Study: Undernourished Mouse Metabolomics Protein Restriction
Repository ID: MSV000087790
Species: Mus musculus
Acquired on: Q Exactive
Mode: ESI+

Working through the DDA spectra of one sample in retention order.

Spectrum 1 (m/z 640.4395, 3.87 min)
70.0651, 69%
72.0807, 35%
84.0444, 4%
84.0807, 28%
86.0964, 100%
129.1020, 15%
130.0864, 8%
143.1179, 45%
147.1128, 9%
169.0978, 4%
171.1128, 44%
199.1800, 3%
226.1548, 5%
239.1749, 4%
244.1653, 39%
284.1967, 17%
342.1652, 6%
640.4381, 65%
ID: Ion formula C31H58N7O7+; adduct and structure open.
Annotated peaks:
  m/z 70.0651 C4H8N+
  m/z 72.0807 C4H10N+
  m/z 84.0807 C5H10N+
  m/z 86.0964 C5H12N+
  m/z 129.1020 C6H13N2O+
  m/z 130.0864 C6H12NO2+
  m/z 143.1179 C7H15N2O+
  m/z 147.1128 C6H15N2O2+
  m/z 171.1128 C8H15N2O2+
  m/z 226.1548 C11H20N3O2+
  m/z 244.1653 C11H22N3O3+
  m/z 284.1967 C14H26N3O3+
  m/z 342.1652 C15H24N3O6+
  m/z 640.4381 C31H58N7O7+ precursor

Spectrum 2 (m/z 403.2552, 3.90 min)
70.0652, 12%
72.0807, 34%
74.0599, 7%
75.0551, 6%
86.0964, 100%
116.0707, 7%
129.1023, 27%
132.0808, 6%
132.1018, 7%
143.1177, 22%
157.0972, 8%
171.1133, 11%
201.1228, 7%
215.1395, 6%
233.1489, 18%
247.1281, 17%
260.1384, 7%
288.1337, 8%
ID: Likely formula C18H34N4O6 ([M+H]+, ion C18H35N4O6+).
Annotated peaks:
  m/z 70.0652 C4H8N+
  m/z 72.0807 C4H10N+
  m/z 74.0599 C3H8NO+
  m/z 75.0551 C2H7N2O+
  m/z 86.0964 C5H12N+
  m/z 116.0707 C5H10NO2+
  m/z 129.1023 C6H13N2O+
  m/z 132.0808 C9H10N+
  m/z 132.1018 C6H14NO2+
  m/z 143.1177 C7H15N2O+
  m/z 157.0972 C7H13N2O2+
  m/z 171.1133 C8H15N2O2+
  m/z 201.1228 C9H17N2O3+
  m/z 215.1395 C10H19N2O3+
  m/z 233.1489 C10H21N2O4+
  m/z 247.1281 C10H19N2O5+

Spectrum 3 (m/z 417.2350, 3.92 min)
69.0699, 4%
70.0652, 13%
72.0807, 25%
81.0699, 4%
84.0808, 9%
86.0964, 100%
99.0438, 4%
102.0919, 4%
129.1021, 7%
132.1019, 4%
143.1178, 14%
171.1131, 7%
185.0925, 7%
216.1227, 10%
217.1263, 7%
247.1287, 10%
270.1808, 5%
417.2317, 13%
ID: Likely formula C18H32N4O7 ([M+H]+, ion C18H33N4O7+). Likely class: Polypeptides.
Annotated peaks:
  m/z 69.0699 C5H9+
  m/z 70.0652 C4H8N+
  m/z 72.0807 C4H10N+
  m/z 81.0699 C6H9+
  m/z 84.0808 C5H10N+
  m/z 86.0964 C5H12N+
  m/z 99.0438 C5H7O2+
  m/z 129.1021 C6H13N2O+
  m/z 143.1178 C7H15N2O+
  m/z 171.1131 C8H15N2O2+
  m/z 185.0925 C8H13N2O3+
  m/z 216.1227 C10H18NO4+
  m/z 247.1287 C10H19N2O5+
  m/z 270.1808 C13H24N3O3+
  m/z 417.2317 C18H33N4O7+ precursor

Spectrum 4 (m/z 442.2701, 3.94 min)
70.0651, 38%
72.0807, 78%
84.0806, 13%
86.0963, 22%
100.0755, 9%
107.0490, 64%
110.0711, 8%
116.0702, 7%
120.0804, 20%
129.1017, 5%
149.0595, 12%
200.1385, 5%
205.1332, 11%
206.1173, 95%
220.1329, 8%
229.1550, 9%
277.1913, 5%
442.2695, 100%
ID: Likely formula C25H35N3O4 ([M+H]+, ion C25H36N3O4+).
Chance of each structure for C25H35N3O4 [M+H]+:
  NCCCCN(CCCNC(=O)CCc1ccc(O)cc1)C(=O)CCc1ccc(O)cc1 (in silico): 0.17
  O=C(CCc1ccc(O)cc1)NCCCCNCCCNC(=O)CCc1ccc(O)cc1 (in silico): 0.03
  something else: 0.80
Annotated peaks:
  m/z 70.0651 C4H8N+
  m/z 72.0807 C4H10N+
  m/z 84.0806 C5H10N+
  m/z 86.0963 C5H12N+
  m/z 100.0755 C5H10NO+
  m/z 107.0490 C7H7O+
  m/z 110.0711 C5H8N3+
  m/z 116.0702 C5H10NO2+
  m/z 120.0804 C8H10N+
  m/z 129.1017 C6H13N2O+
  m/z 149.0595 C9H9O2+
  m/z 200.1385 C9H18N3O2+
  m/z 205.1332 C12H17N2O+
  m/z 206.1173 C12H16NO2+
  m/z 220.1329 C13H18NO2+
  m/z 229.1550 C11H21N2O3+
  m/z 277.1913 C16H25N2O2+
  m/z 442.2695 C25H36N3O4+ precursor

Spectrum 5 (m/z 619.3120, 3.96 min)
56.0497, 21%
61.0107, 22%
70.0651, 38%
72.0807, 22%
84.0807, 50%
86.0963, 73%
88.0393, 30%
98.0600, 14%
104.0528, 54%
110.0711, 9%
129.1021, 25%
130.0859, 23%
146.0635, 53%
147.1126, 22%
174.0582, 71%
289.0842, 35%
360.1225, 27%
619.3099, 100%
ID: Likely formula C26H46N6O9S ([M+H]+, ion C26H47N6O9S+).
Chance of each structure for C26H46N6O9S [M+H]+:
  CCC(C)C(NC(=O)C(C)NC(=O)C(CC(=O)O)NC(=O)C(CCSC)NC(C)=O)C(=O)NC(CCCCN)C(=O)O (in silico): 0.15
  something else: 0.85
Annotated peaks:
  m/z 56.0497 C3H6N+
  m/z 61.0107 C2H5S+
  m/z 70.0651 C4H8N+
  m/z 72.0807 C4H10N+
  m/z 84.0807 C5H10N+
  m/z 86.0963 C5H12N+
  m/z 88.0393 C3H6NO2+
  m/z 98.0600 C5H8NO+
  m/z 104.0528 C4H10NS+
  m/z 110.0711 C5H8N3+
  m/z 129.1021 C6H13N2O+
  m/z 130.0859 C6H12NO2+
  m/z 146.0635 C6H12NOS+
  m/z 147.1126 C6H15N2O2+
  m/z 174.0582 C7H12NO2S+
  m/z 360.1225 C14H22N3O6S+
  m/z 619.3099 C26H47N6O9S+ precursor

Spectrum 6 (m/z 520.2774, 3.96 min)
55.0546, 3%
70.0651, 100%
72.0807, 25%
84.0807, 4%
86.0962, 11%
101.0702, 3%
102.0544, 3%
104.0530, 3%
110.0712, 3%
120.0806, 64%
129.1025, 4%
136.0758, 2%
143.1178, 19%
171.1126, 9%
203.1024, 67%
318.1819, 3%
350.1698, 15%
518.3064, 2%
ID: Likely formula C25H37N5O7 ([M+H]+, ion C25H38N5O7+).
Chance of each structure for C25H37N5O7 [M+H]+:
  CC(N)C(=O)NC(C(=O)NC(Cc1ccccc1)C(=O)N1CCCC1C(=O)NC(CO)C(=O)O)C(C)C (in silico): 0.14
  something else: 0.86
Annotated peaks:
  m/z 70.0651 C4H8N+
  m/z 72.0807 C4H10N+
  m/z 86.0962 C5H12N+
  m/z 120.0806 C8H10N+
  m/z 143.1178 C7H15N2O+
  m/z 171.1126 C8H15N2O2+
  m/z 203.1024 C8H15N2O4+
  m/z 350.1698 C17H24N3O5+

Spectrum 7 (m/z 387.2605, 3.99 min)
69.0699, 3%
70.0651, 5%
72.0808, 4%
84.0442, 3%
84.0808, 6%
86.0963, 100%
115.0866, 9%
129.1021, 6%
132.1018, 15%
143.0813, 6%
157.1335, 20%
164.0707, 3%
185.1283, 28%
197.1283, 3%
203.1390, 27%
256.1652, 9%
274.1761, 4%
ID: Likely formula C18H34N4O5 ([M+H]+, ion C18H35N4O5+).
Chance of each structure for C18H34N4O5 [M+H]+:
  CCC(C)C(N)C(=O)NC(C)C(=O)NC(C)C(=O)NC(C(=O)O)C(C)CC: 0.05
  CC(C)CC(N)C(=O)NC(C)C(=O)NC(C)C(=O)NC(CC(C)C)C(=O)O (in silico): 0.04
  CC(C)CC(NC(=O)C(C)NC(=O)C(CC(C)C)NC(=O)C(C)N)C(=O)O: 0.04
  something else: 0.87
Annotated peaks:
  m/z 70.0651 C4H8N+
  m/z 84.0808 C5H10N+
  m/z 86.0963 C5H12N+
  m/z 115.0866 C5H11N2O+
  m/z 129.1021 C6H13N2O+
  m/z 132.1018 C6H14NO2+
  m/z 143.0813 C6H11N2O2+
  m/z 157.1335 C8H17N2O+
  m/z 185.1283 C9H17N2O2+
  m/z 203.1390 C9H19N2O3+
  m/z 256.1652 C12H22N3O3+

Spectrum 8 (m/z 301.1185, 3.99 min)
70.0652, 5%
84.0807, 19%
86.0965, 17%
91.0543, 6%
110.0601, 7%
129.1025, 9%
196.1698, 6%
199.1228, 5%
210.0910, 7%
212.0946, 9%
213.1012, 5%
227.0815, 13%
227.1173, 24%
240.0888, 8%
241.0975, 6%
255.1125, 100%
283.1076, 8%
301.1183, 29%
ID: Best ion formula, uncertain: C16H17N2O4+.
Annotated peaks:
  m/z 70.0652 C4H8N+
  m/z 84.0807 C5H10N+
  m/z 91.0543 C7H7+
  m/z 110.0601 C6H8NO+
  m/z 199.1228 C13H15N2+
  m/z 210.0910 C14H12NO+ (C2H5NO3 lost)
  m/z 213.1012 C13H13N2O+ (C3H4O3 lost)
  m/z 227.0815 C13H11N2O2+ (C3H6O2 lost)
  m/z 227.1173 C14H15N2O+ (C2H2O3 lost)
  m/z 241.0975 C14H13N2O2+ (C2H4O2 lost)
  m/z 255.1125 C15H15N2O2+ (CH2O2 lost)
  m/z 283.1076 C16H15N2O3+ (H2O lost)
  m/z 301.1183 C16H17N2O4+ precursor

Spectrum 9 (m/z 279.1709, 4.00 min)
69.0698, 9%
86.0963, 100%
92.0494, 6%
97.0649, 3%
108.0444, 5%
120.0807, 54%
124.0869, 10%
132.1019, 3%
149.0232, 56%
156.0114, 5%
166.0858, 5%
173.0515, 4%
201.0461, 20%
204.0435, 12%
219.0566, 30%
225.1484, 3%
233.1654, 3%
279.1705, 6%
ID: Likely formula C15H22N2O3 ([M+H]+, ion C15H23N2O3+). Likely class: Carboxylic acids and derivatives.
Chance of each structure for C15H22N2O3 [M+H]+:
  H-Leu-Phe-OH, CC(C)CC(N)C(=O)NC(Cc1ccccc1)C(=O)O: 0.16
  H-Ile-Phe, CCC(C)C(N)C(=O)NC(Cc1ccccc1)C(=O)O: 0.11
  something else: 0.73
Annotated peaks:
  m/z 69.0698 C5H9+
  m/z 86.0963 C5H12N+
  m/z 92.0494 C6H6N+
  m/z 108.0444 C6H6NO+
  m/z 120.0807 C8H10N+
  m/z 149.0232 C8H5O3+
  m/z 166.0858 C9H12NO2+
  m/z 279.1705 C15H23N2O3+ precursor

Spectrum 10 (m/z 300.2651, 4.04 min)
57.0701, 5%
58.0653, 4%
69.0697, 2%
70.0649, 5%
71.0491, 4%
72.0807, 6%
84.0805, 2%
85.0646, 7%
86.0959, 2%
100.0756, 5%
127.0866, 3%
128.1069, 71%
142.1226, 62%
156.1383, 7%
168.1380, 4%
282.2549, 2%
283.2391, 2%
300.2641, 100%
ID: Ion formula C16H34N3O2+; adduct and structure open.
Annotated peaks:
  m/z 57.0701 C4H9+
  m/z 58.0653 C3H8N+
  m/z 70.0649 C4H8N+
  m/z 71.0491 C4H7O+
  m/z 72.0807 C4H10N+
  m/z 85.0646 C5H9O+
  m/z 100.0756 C5H10NO+
  m/z 127.0866 C6H11N2O+
  m/z 128.1069 C7H14NO+
  m/z 142.1226 C8H16NO+
  m/z 156.1383 C9H18NO+
  m/z 168.1380 C10H18NO+
  m/z 300.2641 C16H34N3O2+ precursor

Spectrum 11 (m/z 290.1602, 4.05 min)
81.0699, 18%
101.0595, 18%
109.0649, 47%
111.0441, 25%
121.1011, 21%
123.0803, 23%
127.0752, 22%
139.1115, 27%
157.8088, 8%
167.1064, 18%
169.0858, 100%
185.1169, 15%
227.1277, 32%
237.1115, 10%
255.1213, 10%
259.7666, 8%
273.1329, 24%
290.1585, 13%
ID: Ion formula C13H24NO6+; adduct and structure open.
Annotated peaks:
  m/z 81.0699 C6H9+
  m/z 101.0595 C5H9O2+
  m/z 109.0649 C7H9O+
  m/z 111.0441 C6H7O2+
  m/z 121.1011 C9H13+
  m/z 123.0803 C8H11O+
  m/z 127.0752 C7H11O2+
  m/z 139.1115 C9H15O+
  m/z 167.1064 C10H15O2+
  m/z 169.0858 C9H13O3+
  m/z 185.1169 C10H17O3+
  m/z 227.1277 C12H19O4+ (CH5NO2 lost)
  m/z 237.1115 C13H17O4+ (2 H2O + NH3 lost)
  m/z 273.1329 C13H21O6+ (NH3 lost)
  m/z 290.1585 C13H24NO6+ precursor

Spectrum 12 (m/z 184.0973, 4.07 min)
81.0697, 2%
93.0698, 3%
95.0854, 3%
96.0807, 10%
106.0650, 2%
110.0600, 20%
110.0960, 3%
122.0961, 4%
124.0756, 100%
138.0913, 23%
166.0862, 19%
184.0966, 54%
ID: Likely formula C9H13NO3 ([M+H]+, ion C9H14NO3+).
Chance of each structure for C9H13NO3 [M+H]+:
  CC1(C)OC(=O)C2C(=O)NCCC21: 0.07
  O=C(O)CC12CCCN1C(=O)CC2 (in silico): 0.04
  something else: 0.89
Annotated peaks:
  m/z 96.0807 C6H10N+ (C3H4O3 lost)
  m/z 110.0600 C6H8NO+ (C3H6O2 lost)
  m/z 124.0756 C7H10NO+ (C2H4O2 lost)
  m/z 138.0913 C8H12NO+ (CH2O2 lost)
  m/z 166.0862 C9H12NO2+ (H2O lost)
  m/z 184.0966 C9H14NO3+ precursor

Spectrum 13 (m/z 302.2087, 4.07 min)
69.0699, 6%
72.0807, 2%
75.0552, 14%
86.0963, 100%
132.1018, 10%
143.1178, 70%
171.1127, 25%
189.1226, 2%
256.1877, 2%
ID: Likely formula C14H27N3O4 ([M+H]+, ion C14H28N3O4+).
Chance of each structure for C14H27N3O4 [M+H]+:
  Gly-Ile-Ile, CCC(C)C(NC(=O)C(NC(=O)CN)C(C)CC)C(=O)O: 0.17
  Gly-Leu-Ile, CCC(C)C(NC(=O)C(CC(C)C)NC(=O)CN)C(=O)O: 0.05
  Gly-Ile-Leu, CCC(C)C(NC(=O)CN)C(=O)NC(CC(C)C)C(=O)O: 0.04
  something else: 0.74
Annotated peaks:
  m/z 69.0699 C5H9+
  m/z 75.0552 C2H7N2O+
  m/z 86.0963 C5H12N+
  m/z 132.1018 C6H14NO2+
  m/z 143.1178 C7H15N2O+
  m/z 171.1127 C8H15N2O2+

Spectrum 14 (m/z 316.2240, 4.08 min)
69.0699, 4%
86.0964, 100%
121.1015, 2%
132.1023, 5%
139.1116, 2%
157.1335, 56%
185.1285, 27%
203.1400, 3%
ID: Likely formula C15H29N3O4 ([M+H]+, ion C15H30N3O4+).
Chance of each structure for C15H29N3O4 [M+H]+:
  Ala-Ile-Ile, CCC(C)C(NC(=O)C(NC(=O)C(C)N)C(C)CC)C(=O)O: 0.08
  Ala-Ile-Leu, CCC(C)C(NC(=O)C(C)N)C(=O)NC(CC(C)C)C(=O)O: 0.06
  Ala-Leu-Ile, CCC(C)C(NC(=O)C(CC(C)C)NC(=O)C(C)N)C(=O)O: 0.05
  Ala-Leu-Leu, CC(C)CC(NC(=O)C(CC(C)C)NC(=O)C(C)N)C(=O)O: 0.03
  something else: 0.78
Annotated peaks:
  m/z 69.0699 C5H9+
  m/z 86.0964 C5H12N+
  m/z 132.1023 C6H14NO2+
  m/z 157.1335 C8H17N2O+
  m/z 185.1285 C9H17N2O2+

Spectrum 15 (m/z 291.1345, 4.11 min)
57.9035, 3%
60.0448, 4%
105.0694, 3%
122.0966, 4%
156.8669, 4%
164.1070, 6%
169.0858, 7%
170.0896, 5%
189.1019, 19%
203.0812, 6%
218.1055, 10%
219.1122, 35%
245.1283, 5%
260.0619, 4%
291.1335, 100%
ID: Formula only (level 4): C15H18N2O4, [M+H]+.
Annotated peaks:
  m/z 60.0448 C2H6NO+
  m/z 105.0694 C8H9+
  m/z 122.0966 C8H12N+
  m/z 164.1070 C10H14NO+
  m/z 169.0858 C9H13O3+
  m/z 189.1019 C11H13N2O+
  m/z 203.0812 C11H11N2O2+ (C4H8O2 lost)
  m/z 218.1055 C12H14N2O2+•
  m/z 219.1122 C12H15N2O2+ (C3H4O2 lost)
  m/z 245.1283 C14H17N2O2+ (CH2O2 lost)
  m/z 291.1335 C15H19N2O4+ precursor

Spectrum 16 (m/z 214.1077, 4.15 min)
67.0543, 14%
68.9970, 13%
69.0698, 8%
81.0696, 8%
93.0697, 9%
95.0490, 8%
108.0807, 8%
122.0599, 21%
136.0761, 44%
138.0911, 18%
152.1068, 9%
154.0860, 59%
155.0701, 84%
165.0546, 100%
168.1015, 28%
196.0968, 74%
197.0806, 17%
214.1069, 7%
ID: Ion formula C10H16NO4+; adduct and structure open.
Annotated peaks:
  m/z 67.0543 C5H7+
  m/z 68.9970 C3HO2+
  m/z 69.0698 C5H9+
  m/z 81.0696 C6H9+
  m/z 93.0697 C7H9+
  m/z 95.0490 C6H7O+
  m/z 108.0807 C7H10N+
  m/z 122.0599 C7H8NO+ (C3H8O3 lost)
  m/z 136.0761 C8H10NO+ (C2H6O3 lost)
  m/z 138.0911 C8H12NO+ (C2H4O3 lost)
  m/z 152.1068 C9H14NO+ (CH2O3 lost)
  m/z 154.0860 C8H12NO2+ (C2H4O2 lost)
  m/z 155.0701 C8H11O3+ (C2H5NO lost)
  m/z 165.0546 C9H9O3+ (CH7NO lost)
  m/z 168.1015 C9H14NO2+ (CH2O2 lost)
  m/z 196.0968 C10H14NO3+ (H2O lost)
  m/z 197.0806 C10H13O4+ (NH3 lost)
  m/z 214.1069 C10H16NO4+ precursor

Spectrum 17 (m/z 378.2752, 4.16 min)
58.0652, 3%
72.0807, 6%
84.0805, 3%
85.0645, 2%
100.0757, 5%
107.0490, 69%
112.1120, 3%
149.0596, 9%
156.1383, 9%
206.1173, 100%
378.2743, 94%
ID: Likely formula C21H35N3O3 ([M+H]+, ion C21H36N3O3+).
Chance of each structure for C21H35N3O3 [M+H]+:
  CCCCC(=O)NCCCCNCCCNC(=O)CCc1ccc(O)cc1 (in silico): 0.14
  something else: 0.86
Annotated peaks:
  m/z 72.0807 C4H10N+
  m/z 100.0757 C5H10NO+
  m/z 107.0490 C7H7O+
  m/z 149.0596 C9H9O2+
  m/z 156.1383 C9H18NO+
  m/z 206.1173 C12H16NO2+
  m/z 378.2743 C21H36N3O3+ precursor

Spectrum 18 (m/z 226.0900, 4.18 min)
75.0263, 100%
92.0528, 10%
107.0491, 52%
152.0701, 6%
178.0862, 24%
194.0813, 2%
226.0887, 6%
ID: Likely formula C11H15NO2S ([M+H]+, ion C11H16NO2S+).
Chance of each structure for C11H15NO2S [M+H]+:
  CSCCNC(=O)Cc1ccc(O)cc1 (in silico): 0.22
  something else: 0.78
Annotated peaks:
  m/z 75.0263 C3H7S+
  m/z 92.0528 C3H10NS+
  m/z 107.0491 C7H7O+
  m/z 152.0701 C8H10NO2+ (C3H6S lost)
  m/z 178.0862 C10H12NO2+ (CH4S lost)
  m/z 226.0887 C11H16NO2S+ precursor

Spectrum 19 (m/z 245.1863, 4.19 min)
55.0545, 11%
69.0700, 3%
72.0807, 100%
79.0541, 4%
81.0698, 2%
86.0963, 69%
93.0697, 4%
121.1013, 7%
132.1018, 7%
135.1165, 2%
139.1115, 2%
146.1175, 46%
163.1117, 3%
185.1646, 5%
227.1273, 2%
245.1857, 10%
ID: Likely formula C12H24N2O3 ([M+H]+, ion C12H25N2O3+).
Annotated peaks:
  m/z 55.0545 C4H7+
  m/z 72.0807 C4H10N+
  m/z 86.0963 C5H12N+
  m/z 121.1013 C9H13+
  m/z 132.1018 C6H14NO2+
  m/z 146.1175 C7H16NO2+ (C5H9NO lost)
  m/z 185.1646 C10H21N2O+ (C2H4O2 lost)
  m/z 245.1857 C12H25N2O3+ precursor

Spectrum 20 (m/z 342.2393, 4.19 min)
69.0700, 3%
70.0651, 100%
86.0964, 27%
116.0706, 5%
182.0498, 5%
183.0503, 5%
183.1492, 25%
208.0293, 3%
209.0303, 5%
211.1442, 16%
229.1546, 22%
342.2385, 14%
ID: [M+H]+ of diprotin A (C17H31N3O4); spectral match. CCC(C)C(N)C(=O)N1CCCC1C(=O)NC(C(=O)O)C(C)CC Isomers are not excluded.
Annotated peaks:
  m/z 69.0700 C5H9+
  m/z 70.0651 C4H8N+
  m/z 86.0964 C5H12N+
  m/z 183.1492 C10H19N2O+
  m/z 211.1442 C11H19N2O2+
  m/z 229.1546 C11H21N2O3+
  m/z 342.2385 C17H32N3O4+ precursor

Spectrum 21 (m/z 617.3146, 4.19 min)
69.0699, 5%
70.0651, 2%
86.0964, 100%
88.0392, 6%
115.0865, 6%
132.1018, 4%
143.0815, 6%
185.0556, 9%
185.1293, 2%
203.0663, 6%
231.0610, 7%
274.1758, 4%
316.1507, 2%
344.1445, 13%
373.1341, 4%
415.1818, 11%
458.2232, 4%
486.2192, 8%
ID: Likely formula C26H44N6O11 ([M+H]+, ion C26H45N6O11+).
Annotated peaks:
  m/z 69.0699 C5H9+
  m/z 86.0964 C5H12N+
  m/z 88.0392 C3H6NO2+
  m/z 115.0865 C5H11N2O+
  m/z 143.0815 C6H11N2O2+
  m/z 185.0556 C7H9N2O4+
  m/z 203.0663 C7H11N2O5+
  m/z 231.0610 C8H11N2O6+
  m/z 274.1758 C12H24N3O4+
  m/z 344.1445 C14H22N3O7+
  m/z 415.1818 C17H27N4O8+
  m/z 486.2192 C20H32N5O9+

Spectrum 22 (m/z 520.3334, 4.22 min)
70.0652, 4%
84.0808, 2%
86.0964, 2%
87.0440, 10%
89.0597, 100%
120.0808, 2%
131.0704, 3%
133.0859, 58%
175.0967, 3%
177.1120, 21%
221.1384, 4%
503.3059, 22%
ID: undecaethylene glycol, C22H46O12, [M+NH4]+, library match (level 2). SMILES OCCOCCOCCOCCOCCOCCOCCOCCOCCOCCOCCO No standard was run, so an isomer is possible.
Annotated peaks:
  m/z 87.0440 C4H7O2+
  m/z 89.0597 C4H9O2+
  m/z 131.0704 C6H11O3+
  m/z 133.0859 C6H13O3+
  m/z 175.0967 C8H15O4+
  m/z 177.1120 C8H17O4+
  m/z 221.1384 C10H21O5+
  m/z 503.3059 C22H47O12+ (NH3 lost)

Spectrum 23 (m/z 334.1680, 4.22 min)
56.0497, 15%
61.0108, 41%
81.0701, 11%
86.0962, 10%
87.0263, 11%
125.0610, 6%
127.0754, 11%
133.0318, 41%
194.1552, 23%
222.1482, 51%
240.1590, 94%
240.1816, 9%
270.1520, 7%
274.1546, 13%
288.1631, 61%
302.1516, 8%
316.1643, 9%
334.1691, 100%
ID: Likely formula C15H27NO5S ([M+H]+, ion C15H28NO5S+). Likely class: Carboxylic acids and derivatives.
Chance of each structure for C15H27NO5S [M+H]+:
  CSCCC(NC(=O)CCCCCCCCC(=O)O)C(=O)O (in silico): 0.20
  something else: 0.80
Annotated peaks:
  m/z 56.0497 C3H6N+
  m/z 61.0108 C2H5S+
  m/z 81.0701 C6H9+
  m/z 86.0962 C5H12N+
  m/z 87.0263 C4H7S+
  m/z 127.0754 C7H11O2+
  m/z 133.0318 C5H9O2S+
  m/z 222.1482 C13H20NO2+
  m/z 240.1590 C13H22NO3+ (C2H6O2S lost)
  m/z 270.1520 C14H24NO2S+ (CH2O2 + H2O lost)
  m/z 288.1631 C14H26NO3S+ (CH2O2 lost)
  m/z 334.1691 C15H28NO5S+ precursor

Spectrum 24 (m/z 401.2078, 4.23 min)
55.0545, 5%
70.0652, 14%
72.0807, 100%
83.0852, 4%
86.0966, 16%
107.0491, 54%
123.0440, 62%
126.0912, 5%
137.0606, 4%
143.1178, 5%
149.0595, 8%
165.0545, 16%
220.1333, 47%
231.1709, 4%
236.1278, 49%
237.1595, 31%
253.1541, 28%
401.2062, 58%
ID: Likely formula C22H28N2O5 ([M+H]+, ion C22H29N2O5+).
Chance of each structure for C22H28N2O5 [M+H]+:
  O=C(CCc1ccc(O)cc1)NCCCCNC(=O)CCc1ccc(O)c(O)c1 (in silico): 0.21
  something else: 0.79
Annotated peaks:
  m/z 55.0545 C4H7+
  m/z 70.0652 C4H8N+
  m/z 72.0807 C4H10N+
  m/z 86.0966 C5H12N+
  m/z 107.0491 C7H7O+
  m/z 123.0440 C7H7O2+
  m/z 126.0912 C7H12NO+
  m/z 137.0606 C8H9O2+
  m/z 143.1178 C7H15N2O+
  m/z 149.0595 C9H9O2+
  m/z 165.0545 C9H9O3+
  m/z 220.1333 C13H18NO2+
  m/z 236.1278 C13H18NO3+
  m/z 237.1595 C13H21N2O2+
  m/z 253.1541 C13H21N2O3+
  m/z 401.2062 C22H29N2O5+ precursor

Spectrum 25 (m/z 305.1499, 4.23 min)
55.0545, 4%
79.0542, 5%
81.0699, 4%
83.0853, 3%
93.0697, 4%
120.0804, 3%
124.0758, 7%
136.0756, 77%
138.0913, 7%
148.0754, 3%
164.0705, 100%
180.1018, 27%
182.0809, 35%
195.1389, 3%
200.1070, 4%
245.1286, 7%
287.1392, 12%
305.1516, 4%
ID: Ion formula C16H21N2O4+; adduct and structure open. Likely class: Pyridines and derivatives.
Annotated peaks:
  m/z 79.0542 C6H7+
  m/z 81.0699 C6H9+
  m/z 124.0758 C7H10NO+
  m/z 136.0756 C8H10NO+
  m/z 138.0913 C8H12NO+
  m/z 164.0705 C9H10NO2+
  m/z 180.1018 C10H14NO2+
  m/z 182.0809 C9H12NO3+
  m/z 245.1286 C14H17N2O2+ (C2H4O2 lost)
  m/z 287.1392 C16H19N2O3+ (H2O lost)
  m/z 305.1516 C16H21N2O4+ precursor

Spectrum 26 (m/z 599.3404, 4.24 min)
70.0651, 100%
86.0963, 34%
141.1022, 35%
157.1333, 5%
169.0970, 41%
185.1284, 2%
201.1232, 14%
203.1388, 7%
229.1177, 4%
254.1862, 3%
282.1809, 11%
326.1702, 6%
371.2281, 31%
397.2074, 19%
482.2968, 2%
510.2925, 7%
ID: Likely formula C27H46N6O9 ([M+H]+, ion C27H47N6O9+).
Annotated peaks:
  m/z 70.0651 C4H8N+
  m/z 86.0963 C5H12N+
  m/z 141.1022 C7H13N2O+
  m/z 157.1333 C8H17N2O+
  m/z 169.0970 C8H13N2O2+
  m/z 201.1232 C9H17N2O3+
  m/z 203.1388 C9H19N2O3+
  m/z 229.1177 C10H17N2O4+
  m/z 282.1809 C14H24N3O3+
  m/z 326.1702 C15H24N3O5+
  m/z 397.2074 C18H29N4O6+
  m/z 510.2925 C24H40N5O7+ (C3H7NO2 lost)

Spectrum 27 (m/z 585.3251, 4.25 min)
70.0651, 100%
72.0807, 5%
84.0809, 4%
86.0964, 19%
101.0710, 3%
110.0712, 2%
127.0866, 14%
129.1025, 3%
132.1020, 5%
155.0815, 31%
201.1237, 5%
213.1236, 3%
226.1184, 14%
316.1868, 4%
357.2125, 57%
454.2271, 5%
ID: Likely formula C26H44N6O9 ([M+H]+, ion C26H45N6O9+).
Annotated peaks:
  m/z 70.0651 C4H8N+
  m/z 72.0807 C4H10N+
  m/z 86.0964 C5H12N+
  m/z 127.0866 C6H11N2O+
  m/z 132.1020 C6H14NO2+
  m/z 155.0815 C7H11N2O2+
  m/z 201.1237 C9H17N2O3+
  m/z 226.1184 C10H16N3O3+

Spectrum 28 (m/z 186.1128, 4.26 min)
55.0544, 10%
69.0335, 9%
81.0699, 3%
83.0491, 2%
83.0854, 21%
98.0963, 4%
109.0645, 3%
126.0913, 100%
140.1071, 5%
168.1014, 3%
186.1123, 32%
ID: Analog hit: Levetiracetam acid | CCC(C(=O)O)N1CCCC1=O | [M+H]+ | delta +14.0157 | +CH2. 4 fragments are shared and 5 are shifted. So [M+H]+ of C9H15NO3. Suggests one more CH2 (methylated form or homolog). The link is tentative.
Annotated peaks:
  m/z 55.0544 C4H7+
  m/z 69.0335 C4H5O+
  m/z 83.0491 C5H7O+
  m/z 83.0854 C6H11+
  m/z 98.0963 C6H12N+ (C3H4O3 lost)
  m/z 126.0913 C7H12NO+ (C2H4O2 lost)
  m/z 140.1071 C8H14NO+ (CH2O2 lost)
  m/z 168.1014 C9H14NO2+ (H2O lost)
  m/z 186.1123 C9H16NO3+ precursor

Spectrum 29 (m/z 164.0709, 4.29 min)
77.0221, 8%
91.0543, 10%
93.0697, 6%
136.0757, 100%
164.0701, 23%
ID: Likely formula C9H9NO2 ([M+H]+, ion C9H10NO2+).
Annotated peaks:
  m/z 91.0543 C7H7+ (C2H3NO2 lost)
  m/z 93.0697 C7H9+ (C2HNO2 lost)
  m/z 136.0757 C8H10NO+ (CO lost)
  m/z 164.0701 C9H10NO2+ precursor
